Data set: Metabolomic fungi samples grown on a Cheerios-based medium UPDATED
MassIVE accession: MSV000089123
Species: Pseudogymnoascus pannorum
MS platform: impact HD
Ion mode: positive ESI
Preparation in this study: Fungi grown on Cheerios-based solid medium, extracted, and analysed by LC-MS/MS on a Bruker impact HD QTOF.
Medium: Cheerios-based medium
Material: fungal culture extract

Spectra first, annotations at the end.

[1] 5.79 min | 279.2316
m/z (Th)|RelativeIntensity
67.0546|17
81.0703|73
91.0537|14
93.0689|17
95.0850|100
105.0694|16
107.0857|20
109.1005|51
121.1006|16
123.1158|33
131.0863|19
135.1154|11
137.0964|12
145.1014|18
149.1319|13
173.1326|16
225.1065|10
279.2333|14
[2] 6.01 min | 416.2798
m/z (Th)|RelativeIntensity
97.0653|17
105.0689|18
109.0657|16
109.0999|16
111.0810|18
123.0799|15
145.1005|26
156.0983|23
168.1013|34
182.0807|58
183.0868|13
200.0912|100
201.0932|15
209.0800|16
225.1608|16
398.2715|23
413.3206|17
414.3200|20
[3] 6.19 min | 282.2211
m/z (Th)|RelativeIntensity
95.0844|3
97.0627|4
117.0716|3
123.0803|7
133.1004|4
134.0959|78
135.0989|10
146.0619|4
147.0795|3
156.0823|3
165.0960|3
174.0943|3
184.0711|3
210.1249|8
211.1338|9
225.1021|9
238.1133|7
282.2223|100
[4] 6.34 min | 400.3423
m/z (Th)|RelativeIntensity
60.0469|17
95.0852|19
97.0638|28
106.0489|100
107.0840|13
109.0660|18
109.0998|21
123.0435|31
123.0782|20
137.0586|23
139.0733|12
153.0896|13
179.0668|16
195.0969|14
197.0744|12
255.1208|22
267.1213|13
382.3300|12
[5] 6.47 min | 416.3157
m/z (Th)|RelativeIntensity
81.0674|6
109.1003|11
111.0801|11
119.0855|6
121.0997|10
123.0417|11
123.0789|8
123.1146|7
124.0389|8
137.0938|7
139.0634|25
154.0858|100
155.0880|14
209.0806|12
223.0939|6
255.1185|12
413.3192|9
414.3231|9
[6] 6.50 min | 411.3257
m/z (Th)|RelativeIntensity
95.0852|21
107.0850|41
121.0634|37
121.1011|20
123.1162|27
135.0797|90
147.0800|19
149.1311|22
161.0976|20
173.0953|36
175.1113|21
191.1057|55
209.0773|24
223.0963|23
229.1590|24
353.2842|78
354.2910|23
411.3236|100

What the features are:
1 (279.2316): Tentative: FA 18:3 (C18H30O2, [M+H]+). Compound class: fatty acid.
Assigned peaks: 67.0546 C5H7+; 81.0703 C6H9+; 91.0537 C7H7+; 93.0689 C7H9+; 95.0850 C7H11+; 105.0694 C8H9+; 107.0857 C8H11+; 109.1005 C8H13+; 121.1006 C9H13+; 123.1158 C9H15+; 135.1154 C10H15+; 137.0964 C9H13O+; 145.1014 C11H13+; 149.1319 C11H17+; 279.2333 precursor
2 (416.2798): The ion is C25H38NO4+.
Assigned peaks: 97.0653 C6H9O+; 105.0689 C8H9+; 109.0999 C8H13+; 145.1005 C11H13+; 168.1013 C9H14NO2+; 182.0807 C9H12NO3+; 200.0912 C9H14NO4+; 209.0800 C11H13O4+
3 (282.2211): C20H28N+; most likely C20H27N as [M+H]+. No structure assigned.
Candidates for C20H27N [M+H]+, with the chance of each: DBDPA, CC(C)(C)c1ccc(Nc2ccc(C(C)(C)C)cc2)cc1: 45%; N-phenyl-4-(2,4,4-trimethylpentan-2-yl)aniline, CC(C)(C)CC(C)(C)c1ccc(Nc2ccccc2)cc1: 25%; other: 30%
Assigned peaks: 133.1004 C10H13+; 134.0959 C9H12N+; 211.1338 C15H17N+•; 282.2223 precursor
4 (400.3423): The ion is C23H46NO4+.
Assigned peaks: 95.0852 C7H11+; 97.0638 C6H9O+; 106.0489 C3H8NO3+; 109.0998 C8H13+; 137.0586 C8H9O2+; 153.0896 C9H13O2+; 382.3300 C23H44NO3+ loss of H2O
5 (416.3157): C26H42NO3+; most likely C26H41NO3 as [M+H]+. No structure assigned.
Assigned peaks: 109.1003 C8H13+; 111.0801 C7H11O+; 119.0855 C9H11+; 124.0389 C6H6NO2+; 154.0858 C8H12NO2+
6 (411.3257): The ion is C28H43O2+.
Assigned peaks: 95.0852 C7H11+; 107.0850 C8H11+; 121.0634 C8H9O+; 121.1011 C9H13+; 123.1162 C9H15+; 135.0797 C9H11O+; 147.0800 C10H11O+; 149.1311 C11H17+; 173.0953 C12H13O+; 175.1113 C12H15O+; 191.1057 C12H15O2+; 229.1590 C16H21O+; 353.2842 C25H37O+ loss of C3H6O; 354.2910 C25H38O+•; 411.3236 precursor
